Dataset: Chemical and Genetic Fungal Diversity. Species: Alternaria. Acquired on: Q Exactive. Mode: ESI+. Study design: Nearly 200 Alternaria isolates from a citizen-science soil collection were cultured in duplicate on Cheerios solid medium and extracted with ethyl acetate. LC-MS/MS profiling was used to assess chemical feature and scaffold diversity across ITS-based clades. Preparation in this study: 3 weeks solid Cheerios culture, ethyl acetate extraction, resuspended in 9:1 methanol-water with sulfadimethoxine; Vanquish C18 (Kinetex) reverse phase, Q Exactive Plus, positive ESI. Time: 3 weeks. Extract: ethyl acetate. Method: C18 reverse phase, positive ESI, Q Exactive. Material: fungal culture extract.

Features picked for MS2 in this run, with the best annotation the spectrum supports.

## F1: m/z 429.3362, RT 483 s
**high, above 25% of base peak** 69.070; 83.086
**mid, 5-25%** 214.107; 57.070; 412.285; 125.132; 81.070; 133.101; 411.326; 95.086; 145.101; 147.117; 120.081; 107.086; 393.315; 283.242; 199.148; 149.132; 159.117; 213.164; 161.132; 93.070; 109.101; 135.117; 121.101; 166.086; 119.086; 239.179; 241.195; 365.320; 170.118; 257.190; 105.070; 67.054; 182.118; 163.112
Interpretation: Tentative: Ergosterol peroxide (C28H44O3, [M+H]+), C(=CC(C)C1CCC2C1(C)CCC1C23C=CC2(CC(O)CCC12C)OO3)C(C)C(C)C, or a close isomer. (Lipids and lipid-like molecules / Steroids and steroid derivatives).
Peak formulas, by exact mass: 411.326: C28H43O2+ (H2O lost); 393.315: C28H41O+ (2 H2O lost); 241.195: C18H25+ (C10H20O3 lost); 199.148: C15H19+; 161.132: C12H17+; 159.117: C12H15+; 149.132: C11H17+; 147.117: C11H15+; 145.101: C11H13+; 135.117: C10H15+; 133.101: C10H13+; 125.132: C9H17+; 119.086: C9H11+; 109.101: C8H13+; 107.086: C8H11+; 105.070: C8H9+; 95.086: C7H11+; 93.070: C7H9+; 83.086: C6H11+; 81.070: C6H9+; 69.070: C5H9+; 67.054: C5H7+; 57.070: C4H9+

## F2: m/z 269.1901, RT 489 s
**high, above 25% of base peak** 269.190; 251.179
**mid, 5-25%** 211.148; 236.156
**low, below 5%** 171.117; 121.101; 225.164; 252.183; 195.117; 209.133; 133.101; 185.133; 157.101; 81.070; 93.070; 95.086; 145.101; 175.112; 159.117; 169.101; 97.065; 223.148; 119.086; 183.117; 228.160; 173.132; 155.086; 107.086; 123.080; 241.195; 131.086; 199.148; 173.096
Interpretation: Ion formula C19H25O+; adduct and structure open. Class: Steroids and steroid derivatives.
Peak formulas, by exact mass: 269.190: C19H25O+ precursor; 251.179: C19H23+ (H2O lost); 236.156: C18H20+•; 225.164: C17H21+ (C2H4O lost); 223.148: C17H19+ (C2H6O lost); 211.148: C16H19+ (C3H6O lost); 209.133: C16H17+ (C3H8O lost); 195.117: C15H15+ (C4H10O lost); 185.133: C14H17+ (C5H8O lost); 183.117: C14H15+ (C5H10O lost); 175.112: C12H15O+ (C7H10 lost); 173.132: C13H17+ (C6H8O lost); 171.117: C13H15+ (C6H10O lost); 169.101: C13H13+ (C6H12O lost); 159.117: C12H15+ (C7H10O lost); 157.101: C12H13+ (C7H12O lost); 155.086: C12H11+ (C7H14O lost); 145.101: C11H13+ (C8H12O lost); 133.101: C10H13+ (C9H12O lost); 119.086: C9H11+ (C10H14O lost); 97.065: C6H9O+ (C13H16 lost); 95.086: C7H11+ (C12H14O lost); 93.070: C7H9+ (C12H16O lost); 81.070: C6H9+ (C13H16O lost)

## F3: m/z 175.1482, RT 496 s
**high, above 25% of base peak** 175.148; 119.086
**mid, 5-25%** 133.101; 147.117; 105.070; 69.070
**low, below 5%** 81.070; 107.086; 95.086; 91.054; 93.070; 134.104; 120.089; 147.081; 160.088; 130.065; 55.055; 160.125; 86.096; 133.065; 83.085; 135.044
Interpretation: Ion formula C13H19+; adduct and structure open.
Peak formulas, by exact mass: 175.148: C13H19+ precursor; 147.117: C11H15+ (C2H4 lost); 133.101: C10H13+ (C3H6 lost); 119.086: C9H11+ (C4H8 lost); 107.086: C8H11+ (C5H8 lost); 105.070: C8H9+ (C5H10 lost); 95.086: C7H11+ (C6H8 lost); 93.070: C7H9+ (C6H10 lost); 91.054: C7H7+ (C6H12 lost); 81.070: C6H9+ (C7H10 lost); 69.070: C5H9+ (C8H10 lost); 55.055: C4H7+ (C9H12 lost)
Chance of each structure for C13H20O [M+H-H2O]+: 0.12 2,5,5-trimethyl-1,3,6,7-tetrahydronaphthalen-2-ol, CC1(O)CC=C2C(=CCCC2(C)C)C1; 0.03 CC1=CC2=CC(O)CC(C)(C)C2CC1 (in silico); 0.85 not listed

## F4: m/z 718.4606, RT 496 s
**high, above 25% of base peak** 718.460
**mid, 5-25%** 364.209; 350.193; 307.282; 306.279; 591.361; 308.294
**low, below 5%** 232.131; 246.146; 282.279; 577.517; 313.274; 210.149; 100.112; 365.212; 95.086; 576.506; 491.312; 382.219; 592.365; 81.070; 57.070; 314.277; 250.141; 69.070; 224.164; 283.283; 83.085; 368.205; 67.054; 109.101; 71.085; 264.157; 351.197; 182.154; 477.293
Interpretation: Ion C37H65N3NaO9+, likely [M+Na]+ of C37H65N3O9; structure open. Class: Peptidomimetics.
Peak formulas, by exact mass: 718.460: C37H65N3NaO9+ precursor; 591.361: C30H52N2NaO8+ (C7H13NO lost); 491.312: C27H43N2O6+; 477.293: C24H42N2NaO6+; 368.205: C17H31NNaO6+; 313.274: C19H37O3+; 308.294: C20H38NO+; 306.279: C20H36NO+; 282.279: C18H36NO+; 264.157: C13H23NNaO3+; 250.141: C12H21NNaO3+; 246.146: C13H21NNaO2+; 232.131: C12H19NNaO2+; 224.164: C13H22NO2+; 210.149: C12H20NO2+; 182.154: C11H20NO+; 109.101: C8H13+; 100.112: C6H14N+; 95.086: C7H11+; 83.085: C6H11+; 81.070: C6H9+; 71.085: C5H11+; 69.070: C5H9+; 67.054: C5H7+; 57.070: C4H9+

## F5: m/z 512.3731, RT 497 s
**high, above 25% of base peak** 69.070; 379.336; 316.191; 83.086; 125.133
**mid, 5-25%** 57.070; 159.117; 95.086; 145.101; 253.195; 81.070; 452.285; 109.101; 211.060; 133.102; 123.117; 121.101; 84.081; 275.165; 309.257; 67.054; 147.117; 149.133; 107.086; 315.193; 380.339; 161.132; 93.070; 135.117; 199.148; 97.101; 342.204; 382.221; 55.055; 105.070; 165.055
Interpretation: Ion formula C32H50NO4+; adduct and structure open. Class: Steroids and steroid derivatives.
Peak formulas, by exact mass: 379.336: C28H43+ (C4H7NO4 lost); 316.191: C19H26NO3+ (C13H24O lost); 309.257: C23H33+; 275.165: C17H23O3+; 253.195: C19H25+; 199.148: C15H19+; 165.055: C9H9O3+; 161.132: C12H17+; 159.117: C12H15+; 149.133: C11H17+; 147.117: C11H15+; 145.101: C11H13+; 135.117: C10H15+; 133.102: C10H13+; 125.133: C9H17+; 123.117: C9H15+; 109.101: C8H13+; 107.086: C8H11+; 105.070: C8H9+; 97.101: C7H13+; 95.086: C7H11+; 93.070: C7H9+; 84.081: C5H10N+; 83.086: C6H11+; 81.070: C6H9+; 69.070: C5H9+; 67.054: C5H7+; 57.070: C4H9+; 55.055: C4H7+

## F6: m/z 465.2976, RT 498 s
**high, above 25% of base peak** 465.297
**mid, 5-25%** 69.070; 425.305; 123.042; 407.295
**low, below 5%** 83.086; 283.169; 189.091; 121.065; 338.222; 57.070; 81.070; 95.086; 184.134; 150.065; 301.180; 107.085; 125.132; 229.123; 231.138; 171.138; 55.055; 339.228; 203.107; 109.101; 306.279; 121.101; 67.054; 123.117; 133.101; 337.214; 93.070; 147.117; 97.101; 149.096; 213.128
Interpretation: Ion C28H42NaO4+, likely [M+Na]+ of C28H42O4; structure open.
Peak formulas, by exact mass: 465.297: C28H42NaO4+ precursor; 425.305: C28H41O3+ (HNaO lost); 407.295: C28H39O2+ (H3NaO2 lost); 338.222: C21H31NaO2+•; 337.214: C21H30NaO2+ (C7H12O2 lost); 301.180: C19H25O3+ (C9H17NaO lost); 283.169: C19H23O2+ (C9H19NaO2 lost); 231.138: C15H19O2+; 229.123: C15H17O2+; 213.128: C15H17O+; 203.107: C13H15O2+; 189.091: C12H13O2+; 171.138: C10H19O2+; 149.096: C10H13O+; 147.117: C11H15+; 133.101: C10H13+; 125.132: C9H17+; 123.117: C9H15+; 123.042: C5H8NaO2+; 121.065: C8H9O+; 109.101: C8H13+; 107.085: C8H11+; 97.101: C7H13+; 95.086: C7H11+; 93.070: C7H9+; 83.086: C6H11+; 81.070: C6H9+; 69.070: C5H9+; 67.054: C5H7+; 57.070: C4H9+; 55.055: C4H7+

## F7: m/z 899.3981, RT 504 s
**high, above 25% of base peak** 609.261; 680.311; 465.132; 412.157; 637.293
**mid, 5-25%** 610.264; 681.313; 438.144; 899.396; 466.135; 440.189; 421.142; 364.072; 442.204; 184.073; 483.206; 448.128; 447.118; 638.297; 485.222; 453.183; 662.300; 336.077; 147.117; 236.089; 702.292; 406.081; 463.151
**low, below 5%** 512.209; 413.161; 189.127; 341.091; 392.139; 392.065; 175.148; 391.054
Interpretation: Unknown.

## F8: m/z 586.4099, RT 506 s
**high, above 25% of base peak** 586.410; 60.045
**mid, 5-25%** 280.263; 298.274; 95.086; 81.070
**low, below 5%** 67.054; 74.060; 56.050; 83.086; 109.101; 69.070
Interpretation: Ion formula C35H56NO6+; adduct and structure open.
Peak formulas, by exact mass: 586.410: C35H56NO6+ precursor; 298.274: C18H36NO2+; 280.263: C18H34NO+; 95.086: C7H11+; 81.070: C6H9+; 67.054: C5H7+; 60.045: C2H6NO+

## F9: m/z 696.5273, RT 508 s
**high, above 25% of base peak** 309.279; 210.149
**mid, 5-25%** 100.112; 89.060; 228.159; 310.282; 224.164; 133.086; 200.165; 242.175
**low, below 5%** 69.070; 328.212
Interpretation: Ion formula C36H74NO11+; adduct and structure open. Class: Fatty Acyls.
Peak formulas, by exact mass: 309.279: C20H37O2+; 242.175: C13H24NO3+; 228.159: C12H22NO3+; 224.164: C13H22NO2+; 210.149: C12H20NO2+; 200.165: C11H22NO2+; 133.086: C6H13O3+; 89.060: C4H9O2+

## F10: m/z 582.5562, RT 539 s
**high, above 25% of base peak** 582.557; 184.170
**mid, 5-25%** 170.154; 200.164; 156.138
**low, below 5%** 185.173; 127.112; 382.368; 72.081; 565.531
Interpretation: Tentative composition C35H72N3O3+.
Peak formulas, by exact mass: 582.557: C35H72N3O3+ precursor; 382.368: C24H48NO2+; 200.164: C11H22NO2+; 184.170: C11H22NO+; 170.154: C10H20NO+; 156.138: C9H18NO+; 127.112: C8H15O+

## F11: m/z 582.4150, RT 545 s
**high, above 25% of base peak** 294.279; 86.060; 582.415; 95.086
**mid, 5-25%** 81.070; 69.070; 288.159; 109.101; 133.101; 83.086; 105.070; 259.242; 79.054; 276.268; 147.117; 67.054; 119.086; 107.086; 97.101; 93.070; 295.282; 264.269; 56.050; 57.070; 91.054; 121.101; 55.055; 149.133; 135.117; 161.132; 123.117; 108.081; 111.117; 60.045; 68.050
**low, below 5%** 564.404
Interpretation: Tentative composition C36H56NO5+.
Peak formulas, by exact mass: 582.415: C36H56NO5+ precursor; 564.404: C36H54NO4+ (H2O lost); 294.279: C19H36NO+; 288.159: C17H22NO3+; 276.268: C19H34N+; 264.269: C18H34N+; 259.242: C19H31+; 161.132: C12H17+; 149.133: C11H17+; 147.117: C11H15+; 135.117: C10H15+; 133.101: C10H13+; 123.117: C9H15+; 119.086: C9H11+; 111.117: C8H15+; 109.101: C8H13+; 108.081: C7H10N+; 107.086: C8H11+; 105.070: C8H9+; 97.101: C7H13+; 95.086: C7H11+; 93.070: C7H9+; 91.054: C7H7+; 86.060: C4H8NO+; 83.086: C6H11+; 81.070: C6H9+; 79.054: C6H7+; 69.070: C5H9+; 68.050: C4H6N+; 67.054: C5H7+; 60.045: C2H6NO+; 57.070: C4H9+; 56.050: C3H6N+; 55.055: C4H7+

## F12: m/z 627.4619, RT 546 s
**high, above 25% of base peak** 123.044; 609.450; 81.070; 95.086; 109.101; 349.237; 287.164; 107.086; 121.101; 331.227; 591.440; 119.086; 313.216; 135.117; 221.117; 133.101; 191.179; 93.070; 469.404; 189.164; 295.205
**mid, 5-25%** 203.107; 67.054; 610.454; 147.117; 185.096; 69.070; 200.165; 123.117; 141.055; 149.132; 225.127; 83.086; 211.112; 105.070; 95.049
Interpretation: Tentative composition C39H63O6+.
Peak formulas, by exact mass: 609.450: C39H61O5+ (H2O lost); 591.440: C39H59O4+ (2 H2O lost); 469.404: C32H53O2+ (C7H10O4 lost); 349.237: C21H33O4+; 331.227: C21H31O3+; 313.216: C21H29O2+; 295.205: C21H27O+; 287.164: C18H23O3+; 225.127: C16H17O+; 221.117: C13H17O3+; 211.112: C15H15O+; 203.107: C13H15O2+; 191.179: C14H23+; 189.164: C14H21+; 185.096: C13H13O+; 149.132: C11H17+; 147.117: C11H15+; 141.055: C7H9O3+; 135.117: C10H15+; 133.101: C10H13+; 123.117: C9H15+; 123.044: C7H7O2+; 119.086: C9H11+; 109.101: C8H13+; 107.086: C8H11+; 105.070: C8H9+; 95.086: C7H11+; 95.049: C6H7O+; 93.070: C7H9+; 83.086: C6H11+; 81.070: C6H9+; 69.070: C5H9+; 67.054: C5H7+

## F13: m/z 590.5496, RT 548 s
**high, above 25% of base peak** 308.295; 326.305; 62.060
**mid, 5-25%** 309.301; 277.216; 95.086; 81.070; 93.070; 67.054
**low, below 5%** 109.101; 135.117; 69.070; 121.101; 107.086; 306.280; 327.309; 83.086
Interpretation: Ion C38H72NO3+, likely [M+H]+ of C38H71NO3; structure open.
Peak formulas, by exact mass: 326.305: C20H40NO2+; 308.295: C20H38NO+; 277.216: C18H29O2+; 135.117: C10H15+; 109.101: C8H13+; 107.086: C8H11+; 95.086: C7H11+; 93.070: C7H9+; 81.070: C6H9+; 69.070: C5H9+; 67.054: C5H7+; 62.060: C2H8NO+
Chance of each structure for C38H71NO3 [M+H]+: 0.48 2-[(9Z)-octadecenoylamino]ethyl (9Z)-octadecenoate, CCCCCCCCC=CCCCCCCCC(=O)NCCOC(=O)CCCCCCCC=CCCCCCCCC; 0.17 N-(2-hydroxyethyl)-N-[(Z)-octadec-9-enoyl]octadec-9-enamide, CCCCCCCCC=CCCCCCCCC(=O)N(CCO)C(=O)CCCCCCCC=CCCCCCCCC; 0.35 not listed

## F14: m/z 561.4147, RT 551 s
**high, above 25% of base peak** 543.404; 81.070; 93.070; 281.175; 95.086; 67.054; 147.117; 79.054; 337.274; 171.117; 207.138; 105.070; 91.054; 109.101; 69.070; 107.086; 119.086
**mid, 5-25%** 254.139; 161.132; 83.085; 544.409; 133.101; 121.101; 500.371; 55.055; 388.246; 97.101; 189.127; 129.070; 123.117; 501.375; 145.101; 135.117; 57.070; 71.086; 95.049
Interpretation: Ion formula C34H57O6+; adduct and structure open.
Peak formulas, by exact mass: 543.404: C34H55O5+ (H2O lost); 337.274: C21H37O3+; 281.175: C16H25O4+; 207.138: C13H19O2+; 189.127: C13H17O+; 171.117: C13H15+; 161.132: C12H17+; 147.117: C11H15+; 145.101: C11H13+; 135.117: C10H15+; 133.101: C10H13+; 129.070: C10H9+; 123.117: C9H15+; 119.086: C9H11+; 109.101: C8H13+; 107.086: C8H11+; 105.070: C8H9+; 97.101: C7H13+; 95.086: C7H11+; 95.049: C6H7O+; 93.070: C7H9+; 91.054: C7H7+; 83.085: C6H11+; 81.070: C6H9+; 79.054: C6H7+; 71.086: C5H11+; 69.070: C5H9+; 67.054: C5H7+; 57.070: C4H9+; 55.055: C4H7+

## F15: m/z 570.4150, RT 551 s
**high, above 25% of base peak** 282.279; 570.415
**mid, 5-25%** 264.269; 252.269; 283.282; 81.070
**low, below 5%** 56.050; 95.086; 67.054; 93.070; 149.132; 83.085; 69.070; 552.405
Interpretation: Ion formula C35H56NO5+; adduct and structure open.
Peak formulas, by exact mass: 570.415: C35H56NO5+ precursor; 282.279: C18H36NO+; 264.269: C18H34N+; 252.269: C17H34N+; 95.086: C7H11+; 81.070: C6H9+; 67.054: C5H7+; 56.050: C3H6N+

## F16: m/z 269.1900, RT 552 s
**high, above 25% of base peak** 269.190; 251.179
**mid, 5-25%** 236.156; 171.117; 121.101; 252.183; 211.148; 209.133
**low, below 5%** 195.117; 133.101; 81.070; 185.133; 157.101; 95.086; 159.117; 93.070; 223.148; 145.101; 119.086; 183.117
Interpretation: Ion formula C19H25O+; adduct and structure open.
Peak formulas, by exact mass: 269.190: C19H25O+ precursor; 251.179: C19H23+ (H2O lost); 236.156: C18H20+•; 223.148: C17H19+ (C2H6O lost); 211.148: C16H19+ (C3H6O lost); 209.133: C16H17+ (C3H8O lost); 195.117: C15H15+ (C4H10O lost); 185.133: C14H17+ (C5H8O lost); 171.117: C13H15+ (C6H10O lost); 159.117: C12H15+ (C7H10O lost); 157.101: C12H13+ (C7H12O lost); 145.101: C11H13+ (C8H12O lost); 133.101: C10H13+ (C9H12O lost); 95.086: C7H11+ (C12H14O lost); 93.070: C7H9+ (C12H16O lost); 81.070: C6H9+ (C13H16O lost)

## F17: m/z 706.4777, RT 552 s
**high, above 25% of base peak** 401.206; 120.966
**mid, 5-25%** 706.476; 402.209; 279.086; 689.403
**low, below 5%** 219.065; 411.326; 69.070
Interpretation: No annotation.

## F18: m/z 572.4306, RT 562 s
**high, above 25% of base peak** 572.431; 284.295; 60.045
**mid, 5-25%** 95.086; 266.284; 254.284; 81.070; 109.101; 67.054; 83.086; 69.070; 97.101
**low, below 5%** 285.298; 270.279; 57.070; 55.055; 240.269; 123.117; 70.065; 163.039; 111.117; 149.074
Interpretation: Tentative composition C35H58NO5+.
Peak formulas, by exact mass: 572.431: C35H58NO5+ precursor; 284.295: C18H38NO+; 270.279: C17H36NO+; 266.284: C18H36N+; 254.284: C17H36N+; 240.269: C16H34N+; 163.039: C9H7O3+; 123.117: C9H15+; 111.117: C8H15+; 109.101: C8H13+; 97.101: C7H13+; 95.086: C7H11+; 83.086: C6H11+; 81.070: C6H9+; 70.065: C4H8N+; 69.070: C5H9+; 67.054: C5H7+; 60.045: C2H6NO+; 57.070: C4H9+; 55.055: C4H7+
